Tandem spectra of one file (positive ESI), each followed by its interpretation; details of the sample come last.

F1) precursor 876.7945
95.085 13 = C7H11+
97.101 6 = C7H13+
109.101 9 = C8H13+
111.117 4
121.101 5 = C9H13+
123.117 5 = C9H15+
135.116 5 = C10H15+
239.236 4 = C16H31O+
247.242 3
265.252 17 = C18H33O+
577.518 100 = C37H69O4+
579.524 4
603.533 55 = C39H71O4+
Interpretation: Level 3: TG 52:2 | C55H102O6 | [M+NH4]+. RT 1672 s.

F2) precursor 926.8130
91.054 15 = C7H7+
95.085 24 = C7H11+
105.070 12 = C8H9+
119.086 19 = C9H11+
121.101 19 = C9H13+
133.101 16 = C10H13+
203.180 35 = C15H23+
265.252 17 = C18H33O+
269.228 17
339.290 27 = C21H39O3+
341.304 32 = C21H41O3+
605.550 100 = C39H73O4+
625.518 20 = C41H69O4+
627.536 22 = C41H71O4+
Interpretation: Level 3: TG 56:5 | C59H104O6 | [M+NH4]+. Only the total of carbons and double bonds is known. RT 1675 s.

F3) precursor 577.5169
93.070 9 = C7H9+
95.085 72 = C7H11+
97.101 31 = C7H13+
109.101 51 = C8H13+
111.117 14 = C8H15+
121.101 29 = C9H13+
123.117 25 = C9H15+
135.117 30 = C10H15+
137.132 12 = C10H17+
149.132 15 = C11H17+
239.237 17 = C16H31O+
247.242 14 = C18H31+
265.252 26 = C18H33O+
577.518 100 = precursor
Interpretation: The ion is C37H69O4+. Class: Glycerolipids. Estimated probability 1.00. RT 1678 s.

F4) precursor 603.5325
93.070 10 = C7H9+
95.085 46 = C7H11+
97.101 27 = C7H13+
107.085 11 = C8H11+
109.101 33 = C8H13+
111.117 14 = C8H15+
121.101 37 = C9H13+
123.117 14 = C9H15+
135.117 40 = C10H15+
149.133 21 = C11H17+
163.148 9 = C12H19+
247.242 21 = C18H31+
265.253 44 = C18H33O+
603.535 100 = precursor
Interpretation: The ion is C39H71O4+. Class: Glycerolipids. Estimated probability 1.00. RT 1678 s.

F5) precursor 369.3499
95.085 8 = C7H11+
109.101 11 = C8H13+
135.117 17 = C10H15+
147.117 22 = C11H15+
149.132 9 = C11H17+
161.132 22 = C12H17+
175.148 10 = C13H19+ loss of C14H26
189.164 7 = C14H21+ loss of C13H24
215.179 7 = C16H23+ loss of C11H22
243.210 9 = C18H27+ loss of C9H18
257.226 6 = C19H29+ loss of C8H16
259.242 9 = C19H31+ loss of C8H14
287.273 6 = C21H35+ loss of C6H10
369.351 100 = precursor
Interpretation: The ion is C27H45+. Class: Steroids and steroid derivatives. Estimated probability 1.00. RT 1680 s.

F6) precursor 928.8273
95.085 22 = C7H11+
97.101 8 = C7H13+
109.101 15 = C8H13+
121.101 16 = C9H13+
123.117 10 = C9H15+
135.117 13 = C10H15+
149.132 7 = C11H17+
263.236 9 = C18H31O+
265.252 19 = C18H33O+
293.284 8 = C20H37O+
601.518 49 = C39H69O4+
603.533 33 = C39H71O4+
629.549 100 = C41H73O4+
631.565 54 = C41H75O4+
Interpretation: [M+NH4]+ of TG 56:4, C59H106O6 (rule-based lipid annotation). RT 1682 s.

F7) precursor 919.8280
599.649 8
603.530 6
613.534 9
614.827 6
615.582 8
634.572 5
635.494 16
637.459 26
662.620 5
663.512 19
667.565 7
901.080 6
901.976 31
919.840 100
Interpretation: No annotation. RT 1683 s.

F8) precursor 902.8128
109.101 7 = C8H13+
122.930 6
154.128 7
211.838 6
218.006 8
265.252 20 = C18H33O+
267.260 6
270.266 6
375.290 7 = C24H39O3+
514.553 8
601.518 23 = C39H69O4+
603.534 100 = C39H71O4+
605.550 18 = C39H73O4+
806.311 8
Interpretation: Lipid: TG 54:3 (C57H104O6, [M+NH4]+). Only the total of carbons and double bonds is known. RT 1686 s.

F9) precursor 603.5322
93.070 15 = C7H9+
95.085 77 = C7H11+
97.101 37 = C7H13+
107.085 16 = C8H11+
109.101 53 = C8H13+
111.117 18 = C8H15+
121.101 51 = C9H13+
123.117 25 = C9H15+
135.117 54 = C10H15+
149.132 27 = C11H17+
163.148 12 = C12H19+
247.242 23 = C18H31+
265.252 42 = C18H33O+
603.534 100 = precursor
Interpretation: The ion is C39H71O4+. Class: Glycerolipids. Estimated probability 1.00. RT 1687 s.

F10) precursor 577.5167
95.085 41 = C7H11+
97.101 18 = C7H13+
109.101 30 = C8H13+
111.117 9 = C8H15+
121.101 16 = C9H13+
123.117 15 = C9H15+
135.117 18 = C10H15+
137.133 7 = C10H17+
149.132 9 = C11H17+
151.148 5 = C11H19+
239.237 13 = C16H31O+
247.242 9 = C18H31+
265.253 19 = C18H33O+
577.519 100 = precursor
Interpretation: The ion is C37H69O4+. Class: Glycerolipids. Estimated probability 1.00. RT 1687 s.

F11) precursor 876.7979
95.086 8 = C7H11+
109.101 9 = C8H13+
150.125 6
265.252 16 = C18H33O+
270.894 5
356.675 6
563.732 6
569.003 5
575.501 12 = C37H67O4+
577.518 100 = C37H69O4+
579.531 17
603.534 63 = C39H71O4+
768.881 5
794.342 6
Interpretation: Lipid: TG 52:2 (C55H102O6, [M+NH4]+). RT 1688 s.

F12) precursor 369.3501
95.085 8 = C7H11+
109.101 11 = C8H13+
135.117 16 = C10H15+
147.117 22 = C11H15+
149.132 9 = C11H17+
161.132 22 = C12H17+
175.148 10 = C13H19+ loss of C14H26
189.164 7 = C14H21+ loss of C13H24
203.179 6 = C15H23+ loss of C12H22
215.179 9 = C16H23+ loss of C11H22
243.211 8 = C18H27+ loss of C9H18
257.226 6 = C19H29+ loss of C8H16
259.242 8 = C19H31+ loss of C8H14
369.352 100 = precursor
Interpretation: The ion is C27H45+. Class: Steroids and steroid derivatives. Estimated probability 1.00. RT 1689 s.

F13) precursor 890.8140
95.085 10 = C7H11+
97.101 6 = C7H13+
109.101 8 = C8H13+
111.117 3
121.101 6 = C9H13+
123.117 3
135.117 6 = C10H15+
149.132 3
247.242 5 = C18H31+
265.252 15 = C18H33O+
577.519 6 = C37H69O4+
591.534 100 = C38H71O4+
603.534 49 = C39H71O4+
617.547 5 = C40H73O4+
Interpretation: triacylglycerol; TG 53:2; C56H104O6; [M+NH4]+. Sum composition; the individual chains are not resolved. RT 1689 s.

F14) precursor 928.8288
93.069 17 = C7H9+
95.085 47 = C7H11+
109.101 24 = C8H13+
121.101 30 = C9H13+
123.116 18 = C9H15+
135.117 24 = C10H15+
265.252 22 = C18H33O+
577.520 24 = C37H69O4+
603.526 23
605.547 74 = C39H73O4+
627.533 71 = C41H71O4+
629.549 100 = C41H73O4+
631.565 34 = C41H75O4+
655.565 19 = C43H75O4+
Interpretation: triacylglycerol; TG 56:4; C59H106O6; [M+NH4]+. Only the total of carbons and double bonds is known. RT 1691 s.

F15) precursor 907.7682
95.085 2 = C7H11+
100.865 7
100.976 3
265.252 2 = C18H33O+
601.519 5 = C39H69O4+
603.534 19
604.538 6
605.550 5
623.501 7 = C39H68NaO4+
624.504 2
625.516 23
626.520 7
627.531 5 = C39H72NaO4+
907.772 100 = precursor
Interpretation: Likely formula C57H104O6 ([M+Na]+, ion C57H104NaO6+). Class: Glycerolipids. Estimated probability 0.97. RT 1691 s.

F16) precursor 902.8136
95.085 14 = C7H11+
97.101 5 = C7H13+
109.101 10 = C8H13+
111.116 3
121.101 10 = C9H13+
123.117 5 = C9H15+
135.117 9 = C10H15+
149.132 5 = C11H17+
247.242 8 = C18H31+
265.252 16 = C18H33O+
339.289 10 = C21H39O3+
601.519 16 = C39H69O4+
603.534 100 = C39H71O4+
605.549 17 = C39H73O4+
Interpretation: Lipid: TG 54:3 (C57H104O6, [M+NH4]+). RT 1696 s.

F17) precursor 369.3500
109.101 6 = C8H13+
135.117 11 = C10H15+
147.117 14 = C11H15+
149.132 6 = C11H17+
161.132 15 = C12H17+
175.148 7 = C13H19+ loss of C14H26
189.164 5 = C14H21+ loss of C13H24
203.180 5 = C15H23+ loss of C12H22
215.179 5 = C16H23+ loss of C11H22
233.226 4 = C17H29+ loss of C10H16
243.211 6 = C18H27+ loss of C9H18
257.226 5 = C19H29+ loss of C8H16
259.242 6 = C19H31+ loss of C8H14
369.352 100 = precursor
Interpretation: The ion is C27H45+. Class: Steroids and steroid derivatives. Estimated probability 1.00. RT 1697 s.

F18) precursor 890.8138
95.085 14 = C7H11+
97.101 6 = C7H13+
109.101 8 = C8H13+
121.101 10 = C9H13+
123.117 5 = C9H15+
135.117 7 = C10H15+
247.244 5
253.253 6 = C17H33O+
265.252 13 = C18H33O+
577.519 5 = C37H69O4+
589.518 6 = C38H69O4+
591.534 100 = C38H71O4+
603.534 47 = C39H71O4+
617.548 12 = C40H73O4+
Interpretation: Lipid: TG 53:2 (C56H104O6, [M+NH4]+). RT 1698 s.

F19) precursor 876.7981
95.085 15 = C7H11+
97.101 6 = C7H13+
109.101 9 = C8H13+
121.101 8 = C9H13+
123.117 4 = C9H15+
135.117 6 = C10H15+
149.132 4
239.236 6 = C16H31O+
247.242 6 = C18H31+
265.252 16 = C18H33O+
575.502 4
577.518 100 = C37H69O4+
579.534 6 = C37H71O4+
603.534 52 = C39H71O4+
Interpretation: Lipid: TG 52:2 (C55H102O6, [M+NH4]+). RT 1698 s.

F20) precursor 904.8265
95.085 11 = C7H11+
97.101 5 = C7H13+
109.101 9 = C8H13+
111.116 4
121.101 5 = C9H13+
123.117 3
135.117 6 = C10H15+
247.242 4
265.252 18 = C18H33O+
267.268 3
577.517 9 = C37H69O4+
603.534 45 = C39H71O4+
605.549 100 = C39H73O4+
631.565 9 = C41H75O4+
Interpretation: [M+NH4]+ of TG 54:2, C57H106O6 (rule-based lipid annotation). RT 1704 s.

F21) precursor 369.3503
95.085 5 = C7H11+
109.101 6 = C8H13+
135.117 11 = C10H15+
147.117 14 = C11H15+
149.132 5 = C11H17+
161.132 14 = C12H17+
175.148 7 = C13H19+ loss of C14H26
189.164 4 = C14H21+ loss of C13H24
215.179 6 = C16H23+ loss of C11H22
233.226 5 = C17H29+ loss of C10H16
243.210 7 = C18H27+ loss of C9H18
257.226 5 = C19H29+ loss of C8H16
259.242 6 = C19H31+ loss of C8H14
369.351 100 = precursor
Interpretation: The ion is C27H45+. Class: Steroids and steroid derivatives. Estimated probability 1.00. RT 1708 s.

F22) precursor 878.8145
95.085 20 = C7H11+
97.101 10 = C7H13+
109.101 15 = C8H13+
111.117 5 = C8H15+
121.101 6 = C9H13+
123.117 9 = C9H15+
135.117 7 = C10H15+
137.132 5 = C10H17+
239.237 9 = C16H31O+
265.252 18 = C18H33O+
267.268 8 = C18H35O+
577.518 95 = C37H69O4+
579.534 95 = C37H71O4+
605.550 100 = C39H73O4+
Interpretation: Level 3: TG 52:1 | C55H104O6 | [M+NH4]+. RT 1708 s.

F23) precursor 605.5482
93.070 9 = C7H9+
95.085 63 = C7H11+
97.101 34 = C7H13+
109.101 46 = C8H13+
111.117 18 = C8H15+
121.101 27 = C9H13+
123.117 24 = C9H15+
135.117 30 = C10H15+
137.132 11 = C10H17+
149.132 16 = C11H17+
247.242 13 = C18H31+
265.252 27 = C18H33O+
267.268 10 = C18H35O+
605.550 100 = precursor
Interpretation: The ion is C39H73O4+. Class: Glycerolipids. Estimated probability 0.96. RT 1711 s.

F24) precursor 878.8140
95.085 13 = C7H11+
97.101 8 = C7H13+
109.101 9 = C8H13+
121.101 6 = C9H13+
121.843 5
123.117 7 = C9H15+
132.955 5
239.237 12 = C16H31O+
265.253 13 = C18H33O+
577.518 83 = C37H69O4+
579.534 100 = C37H71O4+
605.550 94 = C39H73O4+
606.506 4
668.120 5
Interpretation: Lipid: TG 52:1 (C55H104O6, [M+NH4]+). RT 1717 s.

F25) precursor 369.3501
95.085 5 = C7H11+
109.101 7 = C8H13+
135.117 10 = C10H15+
147.117 14 = C11H15+
149.132 6 = C11H17+
161.132 14 = C12H17+
175.148 7 = C13H19+ loss of C14H26
189.164 5 = C14H21+ loss of C13H24
203.179 5 = C15H23+ loss of C12H22
215.179 5 = C16H23+ loss of C11H22
243.210 7 = C18H27+ loss of C9H18
257.226 5 = C19H29+ loss of C8H16
259.242 6 = C19H31+ loss of C8H14
369.351 100 = precursor
Interpretation: The ion is C27H45+. Class: Steroids and steroid derivatives. Estimated probability 1.00. RT 1719 s.

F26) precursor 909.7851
95.085 2 = C7H11+
101.089 6
265.253 2 = C18H33O+
603.535 13 = C39H71O4+
604.538 4
605.550 18 = C39H73O4+
606.554 6
607.564 2
625.516 15 = C39H70NaO4+
626.520 6
627.531 19
628.535 6
629.546 2 = C39H74NaO4+
909.787 100 = precursor
Interpretation: Likely formula C57H106O6 ([M+Na]+, ion C57H106NaO6+). Class: Glycerolipids. Estimated probability 0.94. RT 1720 s.

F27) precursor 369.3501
95.085 4 = C7H11+
109.101 6 = C8H13+
135.117 11 = C10H15+
147.117 14 = C11H15+
149.132 6 = C11H17+
161.132 15 = C12H17+
175.148 7 = C13H19+ loss of C14H26
189.164 5 = C14H21+ loss of C13H24
215.179 5 = C16H23+ loss of C11H22
243.210 6 = C18H27+ loss of C9H18
257.226 5 = C19H29+ loss of C8H16
259.242 6 = C19H31+ loss of C8H14
287.273 5 = C21H35+ loss of C6H10
369.351 100 = precursor
Interpretation: The ion is C27H45+. Class: Steroids and steroid derivatives. Estimated probability 1.00. RT 1727 s.

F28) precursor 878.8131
95.085 24 = C7H11+
109.101 17 = C8H13+
135.117 12 = C10H15+
265.253 14 = C18H33O+
575.502 19
577.518 97 = C37H69O4+
578.522 25
579.532 100 = C37H71O4+
597.484 31
599.499 13
601.516 16
604.537 16
605.547 87 = C39H73O4+
623.501 22
Interpretation: [M+NH4]+ of TG 52:1, C55H104O6 (rule-based lipid annotation). RT 1727 s.

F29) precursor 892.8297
95.085 22 = C7H11+
97.101 12 = C7H13+
111.117 16 = C8H15+
158.959 12
228.179 11
385.085 11
438.396 11
529.985 13
577.519 17 = C37H69O4+
591.536 83 = C38H71O4+
593.549 100 = C38H73O4+
605.549 88 = C39H73O4+
619.572 20
852.754 12
Interpretation: triacylglycerol; TG 53:1; C56H106O6; [M+NH4]+. RT 1729 s.

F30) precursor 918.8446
95.085 15 = C7H11+
97.101 12 = C7H13+
109.101 11 = C8H13+
121.101 9 = C9H13+
123.117 5 = C9H15+
135.117 8 = C10H15+
265.253 12 = C18H33O+
591.534 13 = C38H71O4+
603.534 32 = C39H71O4+
605.550 30 = C39H73O4+
617.549 29 = C40H73O4+
619.565 100 = C40H75O4+
621.585 5
631.562 15
Interpretation: triacylglycerol; TG 55:2; C58H108O6; [M+NH4]+. RT 1730 s.

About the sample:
Species: Homo sapiens
Run details: method: LC-MS positive mode, Orbitrap Velos, CSH column; extract: modified Folch chloroform/methanol; material: plasma
Dataset: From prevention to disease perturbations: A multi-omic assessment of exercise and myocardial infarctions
